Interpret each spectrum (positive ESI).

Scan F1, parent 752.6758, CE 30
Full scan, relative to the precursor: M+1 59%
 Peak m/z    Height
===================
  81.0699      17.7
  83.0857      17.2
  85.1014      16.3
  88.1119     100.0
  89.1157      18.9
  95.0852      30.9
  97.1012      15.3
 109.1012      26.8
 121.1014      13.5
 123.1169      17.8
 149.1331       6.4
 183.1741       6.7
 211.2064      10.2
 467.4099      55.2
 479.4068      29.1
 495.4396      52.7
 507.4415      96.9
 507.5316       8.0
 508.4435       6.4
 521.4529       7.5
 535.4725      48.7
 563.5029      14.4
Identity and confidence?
Ion formula C46H90NO6+; adduct and structure open. Likely class: Glycerolipids. RT 20.3 min.
Peak formulas, by exact mass: 81.0699 C6H9+ | 83.0857 C6H11+ | 85.1014 C6H13+ | 95.0852 C7H11+ | 97.1012 C7H13+ | 109.1012 C8H13+ | 121.1014 C9H13+ | 123.1169 C9H15+ | 149.1331 C11H17+ | 183.1741 C12H23O+ | 467.4099 C29H55O4+ | 495.4396 C31H59O4+ | 535.4725 C34H63O4+ | 563.5029 C36H67O4+

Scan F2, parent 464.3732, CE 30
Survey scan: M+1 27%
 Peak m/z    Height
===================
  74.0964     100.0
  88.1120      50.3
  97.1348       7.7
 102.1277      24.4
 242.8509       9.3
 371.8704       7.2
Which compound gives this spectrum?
Ion formula C28H50NO4+; adduct and structure open. RT 20.3 min.
Peak formulas, by exact mass: 74.0964 C4H12N+ | 88.1120 C5H14N+ | 102.1277 C6H16N+

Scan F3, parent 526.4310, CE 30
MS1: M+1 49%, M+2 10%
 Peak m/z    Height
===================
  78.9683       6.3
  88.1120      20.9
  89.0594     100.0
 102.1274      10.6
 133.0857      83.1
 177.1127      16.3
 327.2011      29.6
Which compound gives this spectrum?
Ion formula C27H60NO8+; adduct and structure open. Likely class: Organooxygen compounds. RT 20.3 min.
Peak formulas, by exact mass: 327.2011 C14H31O8+

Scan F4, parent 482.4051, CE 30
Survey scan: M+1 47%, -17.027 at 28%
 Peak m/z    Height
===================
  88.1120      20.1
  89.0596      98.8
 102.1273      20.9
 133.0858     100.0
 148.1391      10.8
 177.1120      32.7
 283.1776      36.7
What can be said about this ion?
Ion formula C25H56NO7+; adduct and structure open. Likely class: Organooxygen compounds. RT 20.3 min.

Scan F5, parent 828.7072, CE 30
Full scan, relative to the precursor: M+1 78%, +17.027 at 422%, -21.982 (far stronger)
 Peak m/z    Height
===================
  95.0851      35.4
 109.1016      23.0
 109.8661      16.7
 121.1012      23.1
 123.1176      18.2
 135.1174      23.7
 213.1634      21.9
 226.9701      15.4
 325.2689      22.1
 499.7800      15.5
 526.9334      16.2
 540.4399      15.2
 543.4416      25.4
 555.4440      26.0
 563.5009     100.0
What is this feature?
Ion C52H94NO6+, likely [M+NH4]+ of C52H90O6; structure open. Likely class: Glycerolipids. RT 20.4 min.
Peak formulas, by exact mass: 95.0851 C7H11+ | 109.1016 C8H13+ | 121.1012 C9H13+ | 123.1176 C9H15+ | 135.1174 C10H15+ | 213.1634 C16H21+ | 540.4399 C35H58NO3+ | 563.5009 C36H67O4+

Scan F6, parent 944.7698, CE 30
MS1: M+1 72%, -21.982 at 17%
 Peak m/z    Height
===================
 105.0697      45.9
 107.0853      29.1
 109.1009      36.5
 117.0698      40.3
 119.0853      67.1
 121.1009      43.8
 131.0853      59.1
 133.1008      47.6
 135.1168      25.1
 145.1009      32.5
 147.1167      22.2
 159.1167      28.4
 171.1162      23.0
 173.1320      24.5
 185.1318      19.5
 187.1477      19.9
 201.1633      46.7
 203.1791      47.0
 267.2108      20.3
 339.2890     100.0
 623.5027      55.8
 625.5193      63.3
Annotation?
Lipid: TG 58:10 (C61H98O6, [M+NH4]+). Sum composition; the individual chains are not resolved. RT 20.4 min.
Peak formulas, by exact mass: 105.0697 C8H9+ | 107.0853 C8H11+ | 109.1009 C8H13+ | 117.0698 C9H9+ | 119.0853 C9H11+ | 121.1009 C9H13+ | 131.0853 C10H11+ | 133.1008 C10H13+ | 135.1168 C10H15+ | 145.1009 C11H13+ | 147.1167 C11H15+ | 159.1167 C12H15+ | 171.1162 C13H15+ | 173.1320 C13H17+ | 185.1318 C14H17+ | 187.1477 C14H19+ | 201.1633 C15H21+ | 203.1791 C15H23+ | 267.2108 C20H27+ | 339.2890 C21H39O3+ | 623.5027 C41H67O4+ | 625.5193 C41H69O4+

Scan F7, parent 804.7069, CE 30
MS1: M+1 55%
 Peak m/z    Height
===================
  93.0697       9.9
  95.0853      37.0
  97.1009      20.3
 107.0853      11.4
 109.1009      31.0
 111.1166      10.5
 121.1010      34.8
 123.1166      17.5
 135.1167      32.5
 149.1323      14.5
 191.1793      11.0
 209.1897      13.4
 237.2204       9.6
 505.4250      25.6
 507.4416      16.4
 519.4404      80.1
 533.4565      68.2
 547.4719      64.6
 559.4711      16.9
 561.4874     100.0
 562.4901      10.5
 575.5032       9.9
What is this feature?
Lipid: TG 47:3 (C50H90O6, [M+NH4]+). RT 20.4 min.
Peak formulas, by exact mass: 93.0697 C7H9+ | 95.0853 C7H11+ | 97.1009 C7H13+ | 107.0853 C8H11+ | 109.1009 C8H13+ | 111.1166 C8H15+ | 121.1010 C9H13+ | 123.1166 C9H15+ | 135.1167 C10H15+ | 149.1323 C11H17+ | 191.1793 C14H23+ | 209.1897 C14H25O+ | 237.2204 C16H29O+ | 505.4250 C32H57O4+ | 519.4404 C33H59O4+ | 533.4565 C34H61O4+ | 547.4719 C35H63O4+ | 559.4711 C36H63O4+ | 561.4874 C36H65O4+ | 575.5032 C37H67O4+

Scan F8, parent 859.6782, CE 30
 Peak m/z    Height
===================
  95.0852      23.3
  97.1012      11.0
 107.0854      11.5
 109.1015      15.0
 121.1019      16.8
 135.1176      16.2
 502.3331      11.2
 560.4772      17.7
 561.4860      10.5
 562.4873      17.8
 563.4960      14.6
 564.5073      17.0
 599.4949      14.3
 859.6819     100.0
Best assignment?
Ion formula probably C54H92NaO6+. RT 20.4 min.
Peak formulas, by exact mass: 95.0852 C7H11+ | 97.1012 C7H13+ | 107.0854 C8H11+ | 109.1015 C8H13+ | 121.1019 C9H13+ | 859.6819 C54H92NaO6+ precursor

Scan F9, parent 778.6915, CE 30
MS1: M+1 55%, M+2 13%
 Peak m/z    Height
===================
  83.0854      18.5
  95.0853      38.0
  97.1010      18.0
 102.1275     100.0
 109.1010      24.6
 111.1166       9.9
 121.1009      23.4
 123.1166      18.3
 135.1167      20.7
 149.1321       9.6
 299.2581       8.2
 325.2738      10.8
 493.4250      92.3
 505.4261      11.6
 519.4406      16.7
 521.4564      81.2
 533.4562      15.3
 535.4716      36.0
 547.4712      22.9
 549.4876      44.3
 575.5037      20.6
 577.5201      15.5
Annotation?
Ion formula C48H92NO6+; adduct and structure open. Likely class: Glycerolipids. RT 20.4 min.
Peak formulas, by exact mass: 83.0854 C6H11+ | 95.0853 C7H11+ | 97.1010 C7H13+ | 109.1010 C8H13+ | 111.1166 C8H15+ | 121.1009 C9H13+ | 123.1166 C9H15+ | 135.1167 C10H15+ | 149.1321 C11H17+ | 299.2581 C18H35O3+ | 325.2738 C20H37O3+ | 493.4250 C31H57O4+ | 519.4406 C33H59O4+ | 521.4564 C33H61O4+ | 533.4562 C34H61O4+ | 535.4716 C34H63O4+ | 547.4712 C35H63O4+ | 549.4876 C35H65O4+ | 575.5037 C37H67O4+

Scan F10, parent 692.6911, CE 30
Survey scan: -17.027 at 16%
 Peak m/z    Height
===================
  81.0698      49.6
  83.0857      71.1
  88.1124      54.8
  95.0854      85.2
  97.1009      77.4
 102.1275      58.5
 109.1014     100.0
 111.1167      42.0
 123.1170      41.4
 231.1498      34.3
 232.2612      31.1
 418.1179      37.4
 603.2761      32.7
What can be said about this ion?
Ion formula probably C45H90NO3+. RT 20.3 min.
Peak formulas, by exact mass: 81.0698 C6H9+ | 83.0857 C6H11+ | 95.0854 C7H11+ | 97.1009 C7H13+ | 109.1014 C8H13+ | 111.1167 C8H15+ | 123.1170 C9H15+

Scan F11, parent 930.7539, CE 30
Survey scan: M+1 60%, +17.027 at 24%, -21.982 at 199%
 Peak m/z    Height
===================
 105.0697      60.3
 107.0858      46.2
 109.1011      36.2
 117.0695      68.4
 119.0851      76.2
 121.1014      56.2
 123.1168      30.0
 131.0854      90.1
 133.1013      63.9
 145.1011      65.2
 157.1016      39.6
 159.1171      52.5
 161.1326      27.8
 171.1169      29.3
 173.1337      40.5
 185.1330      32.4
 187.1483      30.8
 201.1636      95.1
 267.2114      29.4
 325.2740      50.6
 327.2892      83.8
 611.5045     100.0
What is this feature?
Ion formula C60H100NO6+; adduct and structure open. Likely class: Glycerolipids. RT 20.3 min.
Peak formulas, by exact mass: 105.0697 C8H9+ | 107.0858 C8H11+ | 109.1011 C8H13+ | 117.0695 C9H9+ | 119.0851 C9H11+ | 121.1014 C9H13+ | 123.1168 C9H15+ | 131.0854 C10H11+ | 133.1013 C10H13+ | 145.1011 C11H13+ | 157.1016 C12H13+ | 159.1171 C12H15+ | 161.1326 C12H17+ | 171.1169 C13H15+ | 185.1330 C14H17+ | 187.1483 C14H19+ | 201.1636 C15H21+ | 325.2740 C20H37O3+ | 327.2892 C20H39O3+ | 611.5045 C43H65NO+•

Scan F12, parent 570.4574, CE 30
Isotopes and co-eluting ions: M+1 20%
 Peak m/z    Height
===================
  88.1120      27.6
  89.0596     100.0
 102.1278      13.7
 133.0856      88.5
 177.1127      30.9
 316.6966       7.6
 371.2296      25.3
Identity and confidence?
Ion formula C29H64NO9+; adduct and structure open. Likely class: Organooxygen compounds. RT 20.4 min.
Peak formulas, by exact mass: 89.0596 C4H9O2+ | 133.0856 C6H13O3+ | 177.1127 C8H17O4+

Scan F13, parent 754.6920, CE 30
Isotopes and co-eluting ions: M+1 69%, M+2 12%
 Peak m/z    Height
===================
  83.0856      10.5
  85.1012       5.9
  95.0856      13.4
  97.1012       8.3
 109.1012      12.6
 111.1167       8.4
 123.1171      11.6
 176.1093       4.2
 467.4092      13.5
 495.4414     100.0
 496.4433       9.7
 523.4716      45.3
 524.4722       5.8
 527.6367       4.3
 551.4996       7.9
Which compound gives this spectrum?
triacylglycerol; TG 43:0; C46H88O6; [M+NH4]+. RT 20.4 min.
Peak formulas, by exact mass: 83.0856 C6H11+ | 85.1012 C6H13+ | 95.0856 C7H11+ | 97.1012 C7H13+ | 109.1012 C8H13+ | 111.1167 C8H15+ | 123.1171 C9H15+ | 467.4092 C29H55O4+ | 495.4414 C31H59O4+ | 523.4716 C33H63O4+

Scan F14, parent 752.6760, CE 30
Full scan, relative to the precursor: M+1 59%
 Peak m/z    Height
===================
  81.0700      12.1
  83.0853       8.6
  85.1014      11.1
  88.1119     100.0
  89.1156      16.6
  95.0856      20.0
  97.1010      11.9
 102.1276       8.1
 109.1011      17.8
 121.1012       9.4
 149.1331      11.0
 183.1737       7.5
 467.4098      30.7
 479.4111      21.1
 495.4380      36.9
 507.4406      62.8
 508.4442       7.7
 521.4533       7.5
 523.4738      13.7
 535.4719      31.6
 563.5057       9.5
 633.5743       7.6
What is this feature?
Ion formula C46H90NO6+; adduct and structure open. Likely class: Glycerolipids. RT 20.3 min.
Peak formulas, by exact mass: 81.0700 C6H9+ | 83.0853 C6H11+ | 85.1014 C6H13+ | 95.0856 C7H11+ | 97.1010 C7H13+ | 109.1011 C8H13+ | 121.1012 C9H13+ | 149.1331 C11H17+ | 183.1737 C12H23O+ | 467.4098 C29H55O4+ | 507.4406 C32H59O4+ | 535.4719 C34H63O4+

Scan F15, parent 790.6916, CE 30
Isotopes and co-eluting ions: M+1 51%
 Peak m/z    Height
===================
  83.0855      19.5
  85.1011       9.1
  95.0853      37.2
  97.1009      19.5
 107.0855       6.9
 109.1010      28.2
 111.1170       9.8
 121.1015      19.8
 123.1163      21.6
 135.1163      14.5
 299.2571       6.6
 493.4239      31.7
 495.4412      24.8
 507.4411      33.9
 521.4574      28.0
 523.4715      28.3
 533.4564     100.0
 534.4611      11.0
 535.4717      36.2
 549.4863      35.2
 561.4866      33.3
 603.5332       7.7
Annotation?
Lipid: TG 46:3 (C49H88O6, [M+NH4]+). RT 20.3 min.
Peak formulas, by exact mass: 83.0855 C6H11+ | 85.1011 C6H13+ | 95.0853 C7H11+ | 97.1009 C7H13+ | 107.0855 C8H11+ | 109.1010 C8H13+ | 111.1170 C8H15+ | 121.1015 C9H13+ | 123.1163 C9H15+ | 135.1163 C10H15+ | 299.2571 C18H35O3+ | 493.4239 C31H57O4+ | 495.4412 C31H59O4+ | 507.4411 C32H59O4+ | 523.4715 C33H63O4+ | 533.4564 C34H61O4+ | 535.4717 C34H63O4+ | 549.4863 C35H65O4+ | 561.4866 C36H65O4+ | 603.5332 C39H71O4+

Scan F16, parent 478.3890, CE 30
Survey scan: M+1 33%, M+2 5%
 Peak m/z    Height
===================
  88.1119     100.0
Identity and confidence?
Ion formula C29H52NO4+; adduct and structure open. Likely class: Steroids and steroid derivatives. RT 20.4 min.
Peak formulas, by exact mass: 88.1119 C5H14N+

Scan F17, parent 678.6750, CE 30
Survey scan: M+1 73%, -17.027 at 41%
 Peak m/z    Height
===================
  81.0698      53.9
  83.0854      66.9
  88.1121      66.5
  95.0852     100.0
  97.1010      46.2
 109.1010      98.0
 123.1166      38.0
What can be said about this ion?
Ion formula probably C44H88NO3+. RT 20.3 min.
Peak formulas, by exact mass: 81.0698 C6H9+ | 83.0854 C6H11+ | 95.0852 C7H11+ | 97.1010 C7H13+ | 109.1010 C8H13+ | 123.1166 C9H15+

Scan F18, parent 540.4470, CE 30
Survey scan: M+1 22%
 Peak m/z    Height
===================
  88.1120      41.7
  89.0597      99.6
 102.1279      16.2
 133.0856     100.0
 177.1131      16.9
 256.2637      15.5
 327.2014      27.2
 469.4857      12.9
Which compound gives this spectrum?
Ion formula C28H62NO8+; adduct and structure open. Likely class: Organooxygen compounds. RT 20.3 min.
Peak formulas, by exact mass: 256.2637 C16H34NO+ | 327.2014 C14H31O8+

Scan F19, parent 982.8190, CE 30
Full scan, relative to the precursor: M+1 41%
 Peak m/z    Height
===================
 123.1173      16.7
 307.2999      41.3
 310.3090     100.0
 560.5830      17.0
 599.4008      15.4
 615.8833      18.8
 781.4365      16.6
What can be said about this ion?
Unknown. RT 20.4 min.

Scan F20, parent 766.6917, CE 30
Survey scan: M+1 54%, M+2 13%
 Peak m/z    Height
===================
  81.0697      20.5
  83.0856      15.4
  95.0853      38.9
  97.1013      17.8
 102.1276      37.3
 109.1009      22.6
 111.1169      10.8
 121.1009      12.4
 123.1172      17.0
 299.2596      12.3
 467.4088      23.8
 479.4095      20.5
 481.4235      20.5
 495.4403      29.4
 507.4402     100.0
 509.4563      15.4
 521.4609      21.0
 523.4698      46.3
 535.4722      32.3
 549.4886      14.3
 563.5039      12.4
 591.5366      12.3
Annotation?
Ion formula C47H92NO6+; adduct and structure open. Likely class: Glycerolipids. RT 20.3 min.
Peak formulas, by exact mass: 81.0697 C6H9+ | 83.0856 C6H11+ | 95.0853 C7H11+ | 97.1013 C7H13+ | 109.1009 C8H13+ | 111.1169 C8H15+ | 121.1009 C9H13+ | 123.1172 C9H15+ | 299.2596 C21H33N+• | 467.4088 C29H55O4+ | 479.4095 C30H55O4+ | 481.4235 C30H57O4+ | 495.4403 C31H59O4+ | 507.4402 C32H59O4+ | 509.4563 C32H61O4+ | 523.4698 C33H63O4+ | 535.4722 C34H63O4+ | 563.5039 C36H67O4+

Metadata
Sample origin: Caenorhabditis elegans
MS platform: Thermo Orbitrap ID-X Tribrid
Genotype: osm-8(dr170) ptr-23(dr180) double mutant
Time: day 1 adult
Medium: NGM plates with OP50, 51 mM NaCl
Material: whole worms (day 1 adults)
Method: positive mode lipidomics, C18
Sample: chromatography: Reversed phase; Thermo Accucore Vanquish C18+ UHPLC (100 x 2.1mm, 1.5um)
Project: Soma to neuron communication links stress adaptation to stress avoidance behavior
